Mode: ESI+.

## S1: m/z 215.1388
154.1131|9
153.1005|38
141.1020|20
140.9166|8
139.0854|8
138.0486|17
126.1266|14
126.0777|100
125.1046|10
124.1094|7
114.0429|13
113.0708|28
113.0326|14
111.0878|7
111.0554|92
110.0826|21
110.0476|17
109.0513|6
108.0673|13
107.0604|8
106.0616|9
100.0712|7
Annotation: Likely formula C10H18N2O3 ([M+H]+, ion C10H19N2O3+). Elutes at 4.1 min.
Assigned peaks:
107.0604 C6H7N2+
111.0554 C5H7N2O+
113.0708 C5H9N2O+
126.1266 C8H16N+ (loss of C2H3NO3)
139.0854 C7H11N2O+ (loss of C3H8O2)
141.1020 C7H13N2O+ (loss of C3H6O2)
153.1005 C8H13N2O+ (loss of C2H6O2)

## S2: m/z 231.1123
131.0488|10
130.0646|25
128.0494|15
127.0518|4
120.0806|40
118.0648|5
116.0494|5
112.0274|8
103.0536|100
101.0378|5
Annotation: Likely formula C13H14N2O2 ([M+H]+, ion C13H15N2O2+). Elutes at 8.5 min.
Assigned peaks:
101.0378 C8H5+
103.0536 C8H7+
116.0494 C8H6N+
118.0648 C8H8N+
120.0806 C8H10N+
128.0494 C9H6N+
130.0646 C9H8N+
131.0488 C9H7O+

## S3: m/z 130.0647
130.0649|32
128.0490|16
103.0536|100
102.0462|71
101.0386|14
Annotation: The ion is C9H8N+. Elutes at 6.9 min.
Assigned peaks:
101.0386 C8H5+ (loss of CH3N)
103.0536 C8H7+ (loss of HCN)
130.0649 C9H8N+ (precursor)

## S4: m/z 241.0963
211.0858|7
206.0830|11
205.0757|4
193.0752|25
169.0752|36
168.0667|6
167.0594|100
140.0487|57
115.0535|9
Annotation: Likely formula C14H12N2O2 ([M+H]+, ion C14H13N2O2+). Elutes at 10.4 min.
Chance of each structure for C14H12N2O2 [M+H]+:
3-hydroxy-1-(9H-pyrido[3,4-b]indol-1-yl)propan-1-one, O=C(CCO)c1nccc2c1[nH]c1ccccc12 (in silico), p=15%
not listed, p=85%
Assigned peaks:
115.0535 C9H7+
140.0487 C10H6N+
167.0594 C11H7N2+ (loss of C3H6O2)
169.0752 C11H9N2+ (loss of C3H4O2)
193.0752 C13H9N2+ (loss of CH4O2)
205.0757 C14H9N2+ (loss of 2 H2O)
211.0858 C13H11N2O+ (loss of CH2O)

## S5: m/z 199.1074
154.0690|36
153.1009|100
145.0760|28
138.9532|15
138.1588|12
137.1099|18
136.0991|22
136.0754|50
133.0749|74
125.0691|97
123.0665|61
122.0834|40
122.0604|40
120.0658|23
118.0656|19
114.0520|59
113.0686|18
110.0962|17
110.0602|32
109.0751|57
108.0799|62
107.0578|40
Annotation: Likely formula C9H14N2O3 ([M+H]+, ion C9H15N2O3+). Elutes at 2.2 min.
Chance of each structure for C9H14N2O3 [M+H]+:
2-Methyl-3-(2',3',4'-trihydroxybutyl)pyrazine, Cc1nccnc1CC(O)C(O)CO, p=8%
NC1CCC2(C(=O)O)CCCN2C1=O, p=4%
1-(3-cyanopropyl)-4-hydroxypyrrolidine-2-carboxylic acid, N#CCCCN1CC(O)CC1C(=O)O, p=4%
not listed, p=84%
Assigned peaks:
108.0799 C7H10N+ (loss of C2H5NO3)
109.0751 C6H9N2+ (loss of C3H6O3)
110.0602 C6H8NO+ (loss of C3H7NO2)
110.0962 C7H12N+ (loss of C2H3NO3)
118.0656 C8H8N+ (loss of CH7NO3)
120.0658 C4H10NO3+ (loss of C5H5N)
122.0604 C7H8NO+ (loss of C2H7NO2)
125.0691 C6H9N2O+ (loss of C3H6O2)
133.0749 C8H9N2+ (loss of CH6O3)
136.0754 C8H10NO+ (loss of CH5NO2)
145.0760 C9H9N2+ (loss of 3 H2O)
153.1009 C8H13N2O+ (loss of CH2O2)

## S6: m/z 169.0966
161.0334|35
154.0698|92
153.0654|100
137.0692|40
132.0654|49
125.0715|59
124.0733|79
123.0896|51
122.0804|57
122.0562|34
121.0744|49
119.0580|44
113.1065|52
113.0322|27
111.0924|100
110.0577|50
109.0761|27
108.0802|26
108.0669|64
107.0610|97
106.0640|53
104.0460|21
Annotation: Likely formula C8H12N2O2 ([M+H]+, ion C8H13N2O2+). Elutes at 3.0 min.
Assigned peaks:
106.0640 C7H8N+ (loss of CH5NO2)
107.0610 C6H7N2+ (loss of C2H6O2)
108.0802 C7H10N+ (loss of CH3NO2)
109.0761 C6H9N2+ (loss of C2H4O2)
111.0924 C6H11N2+ (loss of C2H2O2)
113.1065 C6H13N2+ (loss of C2O2)
121.0744 C7H9N2+ (loss of CH4O2)
125.0715 C6H9N2O+ (loss of C2H4O)
137.0692 C7H9N2O+ (loss of CH4O)
153.0654 C7H9N2O2+ (loss of CH4)

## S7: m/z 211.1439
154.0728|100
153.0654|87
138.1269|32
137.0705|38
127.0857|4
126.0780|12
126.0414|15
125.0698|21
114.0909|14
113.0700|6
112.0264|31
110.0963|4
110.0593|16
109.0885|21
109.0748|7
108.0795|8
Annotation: The ion is C11H19N2O2+. Class: Carboxylic acids and derivatives. Elutes at 6.8 min.
Assigned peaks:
108.0795 C7H10N+
109.0748 C6H9N2+
110.0593 C6H8NO+
110.0963 C7H12N+
113.0700 C5H9N2O+ (loss of C6H10O)
114.0909 C6H12NO+ (loss of C5H7NO)
125.0698 C6H9N2O+ (loss of C5H10O)
127.0857 C6H11N2O+ (loss of C5H8O)
137.0705 C7H9N2O+ (loss of C4H10O)
138.1269 C9H16N+ (loss of C2H3NO2)
153.0654 C7H9N2O2+ (loss of C4H10)

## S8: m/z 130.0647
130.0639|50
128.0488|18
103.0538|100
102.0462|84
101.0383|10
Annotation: The ion is C9H8N+. Elutes at 9.8 min.
Assigned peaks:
101.0383 C8H5+ (loss of CH3N)
103.0538 C8H7+ (loss of HCN)
130.0639 C9H8N+ (precursor)

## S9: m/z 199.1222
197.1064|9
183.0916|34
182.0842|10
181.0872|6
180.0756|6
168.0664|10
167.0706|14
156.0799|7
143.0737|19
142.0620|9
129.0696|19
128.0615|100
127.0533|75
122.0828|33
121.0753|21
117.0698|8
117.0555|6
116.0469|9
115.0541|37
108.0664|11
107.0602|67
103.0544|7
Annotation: Likely formula C13H14N2 ([M+H]+, ion C13H15N2+). Elutes at 11.8 min.
Assigned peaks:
103.0544 C8H7+ (loss of C5H8N2)
107.0602 C6H7N2+ (loss of C7H8)
115.0541 C9H7+ (loss of C4H8N2)
117.0698 C9H9+ (loss of C4H6N2)
121.0753 C7H9N2+ (loss of C6H6)
127.0533 C10H7+ (loss of C3H8N2)
129.0696 C10H9+ (loss of C3H6N2)
156.0799 C11H10N+ (loss of C2H5N)
183.0916 C12H11N2+ (loss of CH4)

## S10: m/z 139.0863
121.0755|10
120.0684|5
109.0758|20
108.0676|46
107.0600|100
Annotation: Likely formula C7H10N2O ([M+H]+, ion C7H11N2O+). Elutes at 4.4 min.
Chance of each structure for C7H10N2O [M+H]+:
2-(3-methylpyrazin-2-yl)ethanol, Cc1nccnc1CCO, p=9%
4-(1H-imidazol-5-yl)but-3-en-1-ol, OCCC=Cc1cnc[nH]1, p=4%
2-pyrazin-2-ylpropan-1-ol, CC(CO)c1cnccn1, p=4%
not listed, p=83%
Assigned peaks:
107.0600 C6H7N2+ (loss of CH4O)
109.0758 C6H9N2+ (loss of CH2O)
121.0755 C7H9N2+ (loss of H2O)

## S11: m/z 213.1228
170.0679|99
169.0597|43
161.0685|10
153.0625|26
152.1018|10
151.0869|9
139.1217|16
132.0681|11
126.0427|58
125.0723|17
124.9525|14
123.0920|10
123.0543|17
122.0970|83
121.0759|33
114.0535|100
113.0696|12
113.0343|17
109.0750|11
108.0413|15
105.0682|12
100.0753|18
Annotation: Likely formula C10H16N2O3 ([M+H]+, ion C10H17N2O3+). Elutes at 4.6 min.
Assigned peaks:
100.0753 C5H10NO+
105.0682 C8H9+
109.0750 C6H9N2+
113.0343 C4H5N2O2+
113.0696 C5H9N2O+
114.0535 C5H8NO2+ (loss of C5H9NO)
121.0759 C7H9N2+ (loss of C3H8O3)
122.0970 C8H12N+ (loss of C2H5NO3)
123.0543 C6H7N2O+ (loss of C4H10O2)
123.0920 C7H11N2+ (loss of C3H6O3)
139.1217 C8H15N2+ (loss of C2H2O3)
151.0869 C8H11N2O+ (loss of C2H6O2)
169.0597 C7H9N2O3+ (loss of C3H8)

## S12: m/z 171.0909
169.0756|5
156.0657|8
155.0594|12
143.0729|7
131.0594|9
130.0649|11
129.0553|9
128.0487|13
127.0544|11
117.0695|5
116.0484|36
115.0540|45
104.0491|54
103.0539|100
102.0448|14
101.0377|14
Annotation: Best ion formula, uncertain: C11H11N2+. Elutes at 11.6 min.
Assigned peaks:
101.0377 C8H5+ (loss of C3H6N2)
103.0539 C8H7+ (loss of C3H4N2)
104.0491 C7H6N+ (loss of C4H5N)
115.0540 C9H7+ (loss of C2H4N2)
116.0484 C8H6N+ (loss of C3H5N)
117.0695 C9H9+ (loss of C2H2N2)
127.0544 C10H7+ (loss of CH4N2)
128.0487 C9H6N+ (loss of C2H5N)
130.0649 C9H8N+ (loss of C2H3N)
131.0594 C8H7N2+ (loss of C3H4)
155.0594 C10H7N2+ (loss of CH4)

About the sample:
Species named by the depositors: Environmental
MS platform: Agilent 6545 LC/Q-TOF
Treatment: Nabumetone
Medium: GAM medium
Data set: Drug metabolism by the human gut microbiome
Tags: Human microbiome, drug metabolism
Repository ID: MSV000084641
